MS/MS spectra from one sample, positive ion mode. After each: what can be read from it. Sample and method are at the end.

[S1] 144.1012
58.069 1
72.083 1
82.066 2
84.045 13 C4H6NO+ (C3H8O lost)
84.081 11 C5H10N+ (C2H4O2 lost)
87.043 1 C4H7O2+ (C3H7N lost)
98.096 2 C6H12N+ (CH2O2 lost)
100.076 3 C5H10NO+ (C2H4O lost)
102.054 6 C4H8NO2+ (C3H6 lost)
130.051 1
144.101 100 C7H14NO2+ precursor
Result: Composition C7H14NO2+; not identified further. Confidence 1.00. It comes off at 0.3 min.

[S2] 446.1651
102.056 6
103.055 10 C8H7+
112.087 5
116.071 5
120.079 10
127.037 7
129.103 6
131.049 100 C9H7O+
132.051 19
136.076 5
163.073 37
208.112 7 C15H14N+
215.118 5
407.130 7
Result: Likely formula C19H24O11 ([M+NH4]+, ion C19H28NO11+). Confidence 0.95. It comes off at 3.4 min.
Ranked candidates for C19H24O11 [M+NH4]+: 0.16 COc1cc(C=CCO)ccc1OC1OC(COC(=O)CC(=O)O)C(O)C(O)C1O (in silico) | 0.03 COc1cc(C=CCOC2OC(COC(=O)CC(=O)O)C(O)C(O)C2O)ccc1O (in silico) | 0.81 not listed

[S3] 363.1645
95.086 5 C7H11+
109.100 29 C8H13+
110.072 5
112.086 5
120.080 7
137.096 100 C9H13O+
138.097 11
155.105 19 C9H15O2+
165.091 30 C10H13O2+
166.092 7
327.146 8
Result: Composition C16H27O9+; not identified further. Confidence 0.98. It comes off at 3.4 min.

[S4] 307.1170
91.053 15 C7H7+
105.070 22 C8H9+
133.064 100 C9H9O+
137.059 48 C8H9O2+
149.059 24 C9H9O2+
151.077 14
161.058 30 C10H9O2+
165.052 28
176.046 18 C10H8O3+•
177.053 31
179.069 29 C10H11O3+
189.089 17 C12H13O2+
191.070 45 C11H11O3+
207.065 28 C11H11O4+
Result: Composition C16H19O6+; not identified further. Confidence 0.98. It comes off at 6.9 min.

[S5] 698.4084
183.149 14 C10H19N2O+
211.143 15 C11H19N2O2+
226.117 34 C10H16N3O3+
258.108 11
339.201 16
355.161 51 C15H23N4O6+
454.228 29 C20H32N5O7+
468.245 47 C21H34N5O7+
469.248 15
539.319 16
567.314 39
568.315 12
585.325 37
698.409 100 C32H56N7O10+ precursor
Result: Likely formula C32H55N7O10 ([M+H]+, ion C32H56N7O10+). Confidence 0.97. It comes off at 3.9 min.

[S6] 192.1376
91.054 40 C7H7+
107.047 7
109.065 13 C7H9O+ (C5H9N lost)
119.050 100 C8H7O+ (C4H11N lost)
120.053 6
135.040 9
192.139 9 C12H18NO+ precursor
Result: Composition C12H18NO+; not identified further. Confidence 1.00. It comes off at 5.2 min.

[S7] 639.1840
103.053 8 C8H7+
121.028 30 C7H5O2+
131.049 100 C9H7O+
132.053 15
147.044 11 C9H7O2+
161.058 38 C8H10NaO2+
162.062 7
163.075 52 C10H11O2+
164.079 9
179.069 17 C10H11O3+
185.056 9 C10H10NaO2+
201.052 8 C10H10NaO3+
291.098 9 C17H16NaO3+
501.151 14
Result: Likely formula C34H32O11 ([M+Na]+, ion C34H32NaO11+). Confidence 0.97. It comes off at 5.9 min.
Ranked candidates for C34H32O11 [M+Na]+: 0.16 COc1cc(C(O)C(COC(=O)c2ccc(O)cc2)Oc2ccc(C=CCOC(=O)c3ccc(O)cc3)cc2OC)ccc1O (in silico) | 0.08 COc1ccc(C(O)C(COC(=O)c2ccc(O)cc2)Oc2ccc(C=CCOC(=O)c3ccc(O)cc3)cc2OC)cc1O (in silico) | 0.76 not listed

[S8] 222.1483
93.058 26 C6H7N+•
94.062 7
106.064 17 C7H8N+
107.074 6
110.063 5
118.064 5 C8H8N+
120.081 18 C8H10N+
132.078 6
134.095 11
176.144 68 C12H18N+ (CH2O2 lost)
177.143 14
204.138 100 C13H18NO+ (H2O lost)
205.142 12
222.148 18 C13H20NO2+ precursor
Result: Composition C13H20NO2+; not identified further. Confidence 1.00. It comes off at 3.3 min.

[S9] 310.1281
120.080 100 C8H10N+
121.081 14
132.080 33 C9H10N+
136.075 8 C8H10NO+
146.060 14 C9H8NO+
161.067 12
165.053 11
166.086 40 C9H12NO2+
178.087 10
213.122 9
244.095 8 C14H14NO3+ (CH6O3 lost)
246.111 16 C14H16NO3+ (CH2O2 + H2O lost)
264.121 21 C14H18NO4+ (CH2O2 lost)
292.115 12
Result: Composition C15H20NO6+; not identified further. Confidence 0.99. It comes off at 0.5 min.

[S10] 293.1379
145.062 5
149.058 3
173.058 15
175.075 6 C11H11O2+
177.056 3
187.078 4
191.070 11 C11H11O3+
203.070 42 C12H11O3+ (C4H10O2 lost)
204.073 5
215.070 3
221.080 100 C12H13O4+ (C4H8O lost)
222.082 10
257.113 5
293.136 5 C16H21O5+ precursor
Result: Composition C16H21O5+; not identified further. Likely class: Benzopyrans. Confidence 1.00. It comes off at 4.6 min.
Ranked candidates for C16H20O5 [M+H]+: 0.15 Coriandrone B, COc1cc2c(c3c1CC(O)C(C)(C)O3)C(=O)OC(C)C2 | 0.07 C=C(C)C(O)Cc1c(OC)cc2c(c1O)C(=O)OC(C)C2 | 0.05 COc1cc2c(c(O)c1CC1OC1(C)C)C(=O)OC(C)C2 (in silico) | 0.05 Coriandrone A, COc1cc2c(c3c1CC(C(C)(C)O)O3)C(=O)OC(C)C2 | 0.68 not listed

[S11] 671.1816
70.067 7
127.042 6
167.081 6
347.075 100 C17H15O8+
348.081 24
358.139 6
413.201 7
429.174 7 C20H29O10+
623.033 16
624.034 6
668.331 5
668.371 6
669.307 5
669.419 6
Result: Composition C29H35O18+; not identified further. Confidence 0.96. It comes off at 3.9 min.

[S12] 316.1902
86.097 3
112.076 11 C6H10NO+
135.043 100 C8H7O2+
136.047 8
149.060 4
154.122 3
159.080 3
168.138 5
183.079 3
187.075 5 C12H11O2+
194.153 7 C12H20NO+
213.090 4
231.101 3 C14H15O3+ (C5H11N lost)
316.190 11 C19H26NO3+ precursor
Result: Formula C19H25NO3, ion [M+H]+. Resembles piperettine (O=C(CCCCC=Cc1ccc2c(c1)OCO2)N1CCCCC1) but not peak for peak; possibly an isomer. It comes off at 6.7 min.

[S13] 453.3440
110.074 9
114.091 38 C6H12NO+
209.164 43 C12H21N2O+
210.172 8
226.191 20 C12H24N3O+
228.154 13
289.074 9
322.248 46 C18H32N3O2+
323.251 10
339.272 11
435.334 60 C24H43N4O3+ (H2O lost)
436.336 23
451.248 19
453.344 100 C24H45N4O4+ precursor
Result: Composition C24H45N4O4+; not identified further. Confidence 0.98. It comes off at 3.7 min.

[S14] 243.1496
81.071 8
91.054 16 C7H7+
98.097 4 C6H12N+
117.054 4
118.065 30 C8H8N+
158.083 3
186.079 9 C11H10N2O+•
187.080 2
215.154 3 C14H19N2+ (CO lost)
243.149 100 C15H19N2O+ precursor
Result: Likely formula C15H18N2O ([M+H]+, ion C15H19N2O+). Confidence 0.97. It comes off at 6.3 min.
Ranked candidates for C15H18N2O [M+H]+: 0.10 CC(C)CCC1=NC(=Cc2ccccc2)C(=O)N1 (in silico) | 0.90 not listed

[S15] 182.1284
96.055 3
112.112 3
124.050 93 C5H6N3O+ (C4H10 lost)
125.054 8
126.066 16 C5H8N3O+ (C4H8 lost)
138.065 5 C6H8N3O+ (C3H8 lost)
139.073 100 C6H9N3O+•
140.079 16
152.081 4
182.128 18 C9H16N3O+ precursor
Result: Likely formula C9H15N3O ([M+H]+, ion C9H16N3O+). Confidence 0.98. It comes off at 3.3 min.

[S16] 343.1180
281.080 12 C17H13O4+ (C2H6O2 lost)
282.088 32 C17H14O4+•
285.074 17 C16H13O5+ (C3H6O lost)
297.069 6
299.090 28 C17H15O5+ (C2H4O lost)
300.091 5
309.077 12 C18H13O5+ (CH6O lost)
310.083 9
311.086 6
313.071 100 C17H13O6+ (C2H6 lost)
314.075 9
327.086 16 C18H15O6+ (CH4 lost)
328.094 18 C18H16O6+•
343.117 44 C19H19O6+ precursor
Result: Scutellarein tetramethyl ether, C19H18O6, [M+H]+, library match (level 2). SMILES c1(-c2ccc(OC)cc2)cc(=O)c2c(OC)c(OC)c(OC)cc2o1 The spectrum does not separate it from zapotin (COc1cccc(OC)c1-c1cc(=O)c2c(OC)c(OC)ccc2o1). It comes off at 5.8 min.

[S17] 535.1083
344.051 16 C17H12O8+•
345.055 3
359.076 100 C18H15O8+
360.079 22
361.082 3
535.106 4 C24H23O14+ precursor
Result: Likely formula C24H22O14 ([M+H]+, ion C24H23O14+). Likely class: Flavonoids. Confidence 0.99. It comes off at 4.7 min.
Ranked candidates for C24H22O14 [M+H]+: 0.13 COc1cc(-c2oc3cc4c(c(O)c3c(=O)c2OC)OCO4)ccc1OC1OC(C(=O)O)C(O)C(O)C1O | 0.87 not listed

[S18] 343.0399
111.993 2
114.011 2
139.989 24 C6H3ClNO+ from *C(=O)c1cccnc1Cl
141.988 4
254.083 3
271.087 24
272.093 34
273.097 3
289.054 5 C18H10ClN2+ (H3ClO lost)
307.063 100 C18H12ClN2O+ (HCl lost)
308.064 14
309.059 19
310.057 3
343.037 5 C18H13Cl2N2O+ precursor
Result: Neutral formula C18H12Cl2N2O ([M+H]+); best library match Boscalid, SMILES O=C(Nc1ccccc1-c1ccc(Cl)cc1)c1cccnc1Cl. It comes off at 6.2 min.

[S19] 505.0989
314.042 12 C16H10O7+•
315.048 3
329.065 100 C17H13O7+
330.068 20
331.075 4
505.098 7 C23H21O13+ precursor
Result: Likely formula C23H20O13 ([M+H]+, ion C23H21O13+). Confidence 1.00. It comes off at 4.7 min.

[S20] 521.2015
103.053 11 C8H7+
129.101 3
131.049 100 C9H7O+
132.052 12
133.064 9 C9H9O+
137.057 3
155.083 3
161.059 19 C10H9O2+
162.063 6
163.074 23
164.077 2
175.075 3 C11H11O2+
219.101 6
407.196 3
Result: C26H34O12, [M+H-H2O]+, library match (level 2). SMILES C1(CO)OC(OC(c2ccc(OC)c(O)c2)C(CO)Oc2ccc(C=CCO)cc2OC)C(O)C(O)C1O Stereochemistry is not determined. It comes off at 3.3 min.

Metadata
Source given for the study: food metagenome
Acquired on: maXis
Material: food
Method: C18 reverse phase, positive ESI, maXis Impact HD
Extract: ethanol-water
Dataset: GFOP - Food - Plate1-26;28
